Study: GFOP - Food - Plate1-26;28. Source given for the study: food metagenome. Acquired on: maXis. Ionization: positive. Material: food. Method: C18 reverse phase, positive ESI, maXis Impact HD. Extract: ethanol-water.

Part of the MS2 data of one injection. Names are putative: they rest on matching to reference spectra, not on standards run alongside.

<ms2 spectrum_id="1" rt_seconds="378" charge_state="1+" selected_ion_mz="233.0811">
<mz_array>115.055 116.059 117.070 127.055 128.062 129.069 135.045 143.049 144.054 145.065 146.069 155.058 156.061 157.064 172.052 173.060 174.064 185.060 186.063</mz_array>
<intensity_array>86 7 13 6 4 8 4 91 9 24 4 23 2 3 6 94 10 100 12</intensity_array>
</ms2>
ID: Ion formula C13H13O4+; adduct and structure open.
Structure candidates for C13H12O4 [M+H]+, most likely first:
methyl (2E,4E)-5-(1,3-benzodioxol-5-yl)penta-2,4-dienoate, COC(=O)C=CC=Cc1ccc2c(c1)OCO2 (0.06)
O=C1CC2Cc3cc4c(cc3CC2O1)OCO4 (0.04)
5-(1,3-benzodioxol-5-yl)-3-methylpenta-2,4-dienoic acid, CC(C=Cc1ccc2c(c1)OCO2)=CC(=O)O (0.04)
other (0.86)
Peak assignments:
115.055 = C9H7+
117.070 = C9H9+
127.055 = C10H7+
143.049 = C10H7O+ (C3H6O3 lost)
145.065 = C10H9O+ (C3H4O3 lost)
173.060 = C11H9O2+ (C2H4O2 lost)
185.060 = C12H9O2+ (CH4O2 lost)

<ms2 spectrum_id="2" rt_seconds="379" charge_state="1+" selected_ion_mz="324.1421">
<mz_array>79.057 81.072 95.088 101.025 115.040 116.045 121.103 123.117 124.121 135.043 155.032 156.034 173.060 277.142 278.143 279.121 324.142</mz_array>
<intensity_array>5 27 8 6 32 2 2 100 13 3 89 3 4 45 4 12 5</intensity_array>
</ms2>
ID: C14H23NNaO6+; most likely C14H23NO6 as [M+Na]+. No structure assigned. Class: Fatty Acyls.
Peak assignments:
115.040 = C5H7O3+
123.117 = C9H15+
155.032 = C5H8NaO4+
279.121 = C13H20NaO5+ (CH3NO lost)
324.142 = C14H23NNaO6+ precursor

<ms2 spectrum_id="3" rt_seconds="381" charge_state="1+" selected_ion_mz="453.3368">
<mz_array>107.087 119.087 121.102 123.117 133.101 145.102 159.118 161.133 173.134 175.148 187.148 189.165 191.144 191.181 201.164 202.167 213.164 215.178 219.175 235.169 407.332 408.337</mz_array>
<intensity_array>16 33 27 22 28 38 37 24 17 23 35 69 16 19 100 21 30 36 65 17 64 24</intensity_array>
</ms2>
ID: Ion formula C30H45O3+; adduct and structure open.
Peak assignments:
107.087 = C8H11+
119.087 = C9H11+
121.102 = C9H13+
123.117 = C9H15+
145.102 = C11H13+
159.118 = C12H15+
161.133 = C12H17+
173.134 = C13H17+
175.148 = C13H19+
189.165 = C14H21+
191.144 = C13H19O+
191.181 = C14H23+
201.164 = C15H21+
219.175 = C15H23O+
407.332 = C29H43O+ (CH2O2 lost)

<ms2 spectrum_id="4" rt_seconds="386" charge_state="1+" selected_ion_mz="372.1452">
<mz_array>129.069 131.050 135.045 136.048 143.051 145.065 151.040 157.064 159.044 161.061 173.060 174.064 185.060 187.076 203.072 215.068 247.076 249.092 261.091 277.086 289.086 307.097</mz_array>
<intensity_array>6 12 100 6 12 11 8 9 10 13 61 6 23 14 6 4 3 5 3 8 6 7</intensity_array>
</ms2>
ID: [M+NH4]+ of Sesamin (C20H18O6); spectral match. c1cc2c(cc1C1OCC3C(c4ccc5c(c4)OCO5)OCC13)OCO2.
Peak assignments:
131.050 = C9H7O+
135.045 = C8H7O2+
145.065 = C10H9O+
151.040 = C8H7O3+
161.061 = C10H9O2+
173.060 = C11H9O2+
187.076 = C12H11O2+
203.072 = C12H11O3+

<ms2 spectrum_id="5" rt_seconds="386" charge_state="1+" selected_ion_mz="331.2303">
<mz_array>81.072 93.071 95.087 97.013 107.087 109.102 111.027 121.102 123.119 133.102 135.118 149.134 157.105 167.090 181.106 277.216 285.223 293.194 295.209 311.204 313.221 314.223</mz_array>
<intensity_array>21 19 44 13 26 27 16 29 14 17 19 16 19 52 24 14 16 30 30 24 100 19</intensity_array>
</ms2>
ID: Best ion formula, uncertain: C18H35O3S+.
Peak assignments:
93.071 = C7H9+
95.087 = C7H11+
107.087 = C8H11+
109.102 = C8H13+
111.027 = C6H7S+
121.102 = C9H13+
133.102 = C10H13+
135.118 = C10H15+
149.134 = C11H17+
167.090 = C10H15S+
181.106 = C11H17S+
313.221 = C18H33O2S+ (H2O lost)

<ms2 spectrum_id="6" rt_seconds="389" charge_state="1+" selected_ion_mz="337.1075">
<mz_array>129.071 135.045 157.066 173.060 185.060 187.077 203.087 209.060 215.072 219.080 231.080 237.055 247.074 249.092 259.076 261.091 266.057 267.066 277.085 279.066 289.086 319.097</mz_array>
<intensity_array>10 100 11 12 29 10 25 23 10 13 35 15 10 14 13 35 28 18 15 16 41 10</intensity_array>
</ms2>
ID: Sesamin, C20H18O6, [M+H-H2O]+, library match (level 2). SMILES c1cc2c(cc1C1OCC3C(c4ccc5c(c4)OCO5)OCC13)OCO2 No standard was run, so an isomer is possible.
Peak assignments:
129.071 = C10H9+
135.045 = C8H7O2+
157.066 = C11H9O+
173.060 = C11H9O2+
185.060 = C12H9O2+
187.077 = C12H11O2+
203.087 = C16H11+
215.072 = C13H11O3+
249.092 = C17H13O2+ (C3H4O3 lost)
279.066 = C17H11O4+ (C3H6O lost)

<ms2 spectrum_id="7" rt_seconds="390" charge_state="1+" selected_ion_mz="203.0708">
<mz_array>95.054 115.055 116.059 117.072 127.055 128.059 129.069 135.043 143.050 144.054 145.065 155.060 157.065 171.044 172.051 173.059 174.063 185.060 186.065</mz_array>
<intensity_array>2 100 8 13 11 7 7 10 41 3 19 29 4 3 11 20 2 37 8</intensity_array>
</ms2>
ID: Ion formula C12H11O3+; adduct and structure open.
Structure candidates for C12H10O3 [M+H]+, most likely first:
5-(1,3-benzodioxol-5-yl)penta-2,4-dienal, O=CC=CC=Cc1ccc2c(c1)OCO2 (0.20)
other (0.80)
Peak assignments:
115.055 = C9H7+ (C3H4O3 lost)
117.072 = C9H9+ (C3H2O3 lost)
127.055 = C10H7+ (C2H4O3 lost)
143.050 = C10H7O+ (C2H4O2 lost)
145.065 = C10H9O+ (C2H2O2 lost)
185.060 = C12H9O2+ (H2O lost)

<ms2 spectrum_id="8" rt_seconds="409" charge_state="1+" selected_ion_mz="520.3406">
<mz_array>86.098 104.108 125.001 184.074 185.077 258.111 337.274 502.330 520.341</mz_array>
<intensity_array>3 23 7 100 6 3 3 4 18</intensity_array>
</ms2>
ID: [M+H]+ of LPC 18:2, C26H50NO7P (rule-based lipid annotation). Double-bond position and branching are not determined.
Peak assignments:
104.108 = C5H14NO+
125.001 = C2H6O4P+
184.074 = C5H15NO4P+
520.341 = C26H51NO7P+ precursor

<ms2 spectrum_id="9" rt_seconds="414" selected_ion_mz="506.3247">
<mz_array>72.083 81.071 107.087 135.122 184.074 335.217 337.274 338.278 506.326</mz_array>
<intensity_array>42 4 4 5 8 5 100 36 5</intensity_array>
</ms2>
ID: No confident match or formula.

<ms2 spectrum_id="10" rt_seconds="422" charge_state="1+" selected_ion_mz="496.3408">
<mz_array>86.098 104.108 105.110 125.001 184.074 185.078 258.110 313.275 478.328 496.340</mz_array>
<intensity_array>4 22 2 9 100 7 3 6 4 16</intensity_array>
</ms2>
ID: lysophosphatidylcholine; LPC 16:0; C24H50NO7P; [M+H]+. Branching and the place of the chain on the backbone are not determined.
Peak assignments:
86.098 = C5H12N+
104.108 = C5H14NO+
125.001 = C2H6O4P+
184.074 = C9H12O4+•
313.275 = C19H37O3+
496.340 = C24H51NO7P+ precursor

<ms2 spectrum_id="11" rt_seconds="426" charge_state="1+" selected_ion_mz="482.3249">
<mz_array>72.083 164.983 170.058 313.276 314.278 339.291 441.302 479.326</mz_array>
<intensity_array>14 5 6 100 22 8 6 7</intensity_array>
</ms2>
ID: Ion formula C23H49NO7P+; adduct and structure open.
Peak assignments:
170.058 = C4H13NO4P+
313.276 = C19H37O3+
339.291 = C21H39O3+
441.302 = C21H46O7P+ (C2H3N lost)

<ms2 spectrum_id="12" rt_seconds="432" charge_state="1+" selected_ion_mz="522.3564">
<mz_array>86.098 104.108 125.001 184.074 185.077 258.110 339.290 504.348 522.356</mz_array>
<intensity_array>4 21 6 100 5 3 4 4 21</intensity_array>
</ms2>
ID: Level 3: LPC 18:1 | C26H52NO7P | [M+H]+.
Peak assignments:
104.108 = C5H14NO+
125.001 = C2H6O4P+
184.074 = C5H15NO4P+
339.290 = C21H39O3+
504.348 = C26H51NO6P+ (H2O lost)
522.356 = C26H53NO7P+ precursor

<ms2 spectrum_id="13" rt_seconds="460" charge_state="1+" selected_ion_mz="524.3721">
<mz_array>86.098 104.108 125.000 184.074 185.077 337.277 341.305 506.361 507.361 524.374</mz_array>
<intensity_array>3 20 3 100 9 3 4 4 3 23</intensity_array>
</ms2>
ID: lysophosphatidylcholine; LPC 18:0; C26H54NO7P; [M+H]+. Branching and the place of the chain on the backbone are not determined.
Peak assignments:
104.108 = C5H14NO+
184.074 = C9H12O4+•
524.374 = C26H55NO7P+ precursor

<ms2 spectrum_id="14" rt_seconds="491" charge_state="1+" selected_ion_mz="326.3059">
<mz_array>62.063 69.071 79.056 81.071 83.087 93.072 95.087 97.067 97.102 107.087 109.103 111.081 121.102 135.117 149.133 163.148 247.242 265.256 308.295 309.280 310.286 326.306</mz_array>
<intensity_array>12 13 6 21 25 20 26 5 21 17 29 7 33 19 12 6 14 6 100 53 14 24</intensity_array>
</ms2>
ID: [M+H]+ of NAE 18:1, C20H39NO2; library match, given at the level the spectrum supports.
Peak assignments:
79.056 = C6H7+
81.071 = C6H9+
83.087 = C6H11+
97.102 = C7H13+
107.087 = C8H11+
109.103 = C8H13+
121.102 = C9H13+
135.117 = C10H15+
149.133 = C11H17+
265.256 = C18H33O+ (C2H7NO lost)
309.280 = C20H37O2+ (NH3 lost)
326.306 = C20H40NO2+ precursor

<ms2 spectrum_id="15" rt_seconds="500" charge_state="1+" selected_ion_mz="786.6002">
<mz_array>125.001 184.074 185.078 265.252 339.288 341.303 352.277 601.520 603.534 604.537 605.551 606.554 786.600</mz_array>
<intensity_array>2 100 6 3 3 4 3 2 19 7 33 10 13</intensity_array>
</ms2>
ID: [M+H]+ of PC 36:2, C44H84NO8P (rule-based lipid annotation). Sum composition; the individual chains are not resolved.
Peak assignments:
184.074 = C9H12O4+•
786.600 = C44H85NO8P+ precursor

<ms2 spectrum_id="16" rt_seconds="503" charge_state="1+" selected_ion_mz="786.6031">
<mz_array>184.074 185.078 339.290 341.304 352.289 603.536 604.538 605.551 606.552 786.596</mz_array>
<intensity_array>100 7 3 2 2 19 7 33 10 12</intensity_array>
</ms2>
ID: Level 3: PC 36:2 | C44H84NO8P | [M+H]+.
Peak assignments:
184.074 = C5H15NO4P+

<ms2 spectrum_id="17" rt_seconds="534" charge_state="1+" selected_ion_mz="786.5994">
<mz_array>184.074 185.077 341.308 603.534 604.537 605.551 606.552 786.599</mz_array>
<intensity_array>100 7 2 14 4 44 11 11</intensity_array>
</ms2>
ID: Level 3: PC 36:2 | C44H84NO8P | [M+H]+.
Peak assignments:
184.074 = C5H15NO4P+
606.552 = C38H72NO4+
786.599 = C44H85NO8P+ precursor

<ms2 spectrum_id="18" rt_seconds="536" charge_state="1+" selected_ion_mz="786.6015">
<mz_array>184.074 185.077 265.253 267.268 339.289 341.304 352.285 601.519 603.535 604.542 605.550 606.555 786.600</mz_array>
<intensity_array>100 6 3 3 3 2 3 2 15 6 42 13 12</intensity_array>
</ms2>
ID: PC 36:2, C44H84NO8P, [M+H]+; phosphatidylcholine by its class-specific fragments.
Peak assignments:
184.074 = C5H15NO4P+
786.600 = C44H85NO8P+ precursor

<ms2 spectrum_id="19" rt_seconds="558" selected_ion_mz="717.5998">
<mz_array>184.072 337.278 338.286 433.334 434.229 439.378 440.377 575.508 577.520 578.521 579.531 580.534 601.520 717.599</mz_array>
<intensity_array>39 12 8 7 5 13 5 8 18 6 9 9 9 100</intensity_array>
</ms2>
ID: Unknown.

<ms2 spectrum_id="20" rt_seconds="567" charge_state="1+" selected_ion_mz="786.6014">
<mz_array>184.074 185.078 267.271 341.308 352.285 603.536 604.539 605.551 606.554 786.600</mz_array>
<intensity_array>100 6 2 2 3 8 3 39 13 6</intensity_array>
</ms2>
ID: Lipid: PC 36:2 (C44H84NO8P, [M+H]+). Sum composition; the individual chains are not resolved.
Peak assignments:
184.074 = C5H15NO4P+
603.536 = C39H71O4+
786.600 = C44H85NO8P+ precursor

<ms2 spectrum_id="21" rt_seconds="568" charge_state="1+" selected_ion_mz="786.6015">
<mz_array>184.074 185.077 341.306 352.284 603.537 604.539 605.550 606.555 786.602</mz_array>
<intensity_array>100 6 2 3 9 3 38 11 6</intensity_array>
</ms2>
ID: [M+H]+ of PC 36:2, C44H84NO8P (rule-based lipid annotation). Only the total of carbons and double bonds is known.
Peak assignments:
184.074 = C5H15NO4P+
603.537 = C39H71O4+
786.602 = C44H85NO8P+ precursor

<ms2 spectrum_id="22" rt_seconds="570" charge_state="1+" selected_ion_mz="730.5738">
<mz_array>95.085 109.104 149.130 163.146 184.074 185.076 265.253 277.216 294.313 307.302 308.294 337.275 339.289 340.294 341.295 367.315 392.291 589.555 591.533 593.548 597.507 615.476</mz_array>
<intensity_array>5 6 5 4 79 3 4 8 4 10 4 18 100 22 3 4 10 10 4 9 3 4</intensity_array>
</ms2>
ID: Precursor ion composition C41H81NO7P+; no structure assigned.
Peak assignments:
95.085 = C7H11+
184.074 = C5H15NO4P+
307.302 = C21H39O+
337.275 = C21H37O3+

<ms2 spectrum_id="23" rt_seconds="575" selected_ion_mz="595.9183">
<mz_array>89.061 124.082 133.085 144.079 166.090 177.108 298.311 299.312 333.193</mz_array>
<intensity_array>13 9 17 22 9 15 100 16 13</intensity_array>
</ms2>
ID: Unassigned.

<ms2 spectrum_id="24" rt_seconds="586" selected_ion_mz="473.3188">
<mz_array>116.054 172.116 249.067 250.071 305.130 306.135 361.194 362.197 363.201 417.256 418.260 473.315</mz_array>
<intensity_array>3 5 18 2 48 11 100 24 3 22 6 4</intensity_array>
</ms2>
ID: No confident match or formula.

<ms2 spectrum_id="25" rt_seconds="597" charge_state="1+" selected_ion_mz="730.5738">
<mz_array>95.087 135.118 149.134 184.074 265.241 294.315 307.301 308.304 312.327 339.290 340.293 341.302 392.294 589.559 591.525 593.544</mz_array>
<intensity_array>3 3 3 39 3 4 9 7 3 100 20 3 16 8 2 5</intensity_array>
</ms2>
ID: Ion formula C41H81NO7P+; adduct and structure open.
Peak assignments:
184.074 = C5H15NO4P+
307.301 = C21H39O+
339.290 = C21H39O3+
392.294 = C20H43NO4P+
589.559 = C39H73O3+
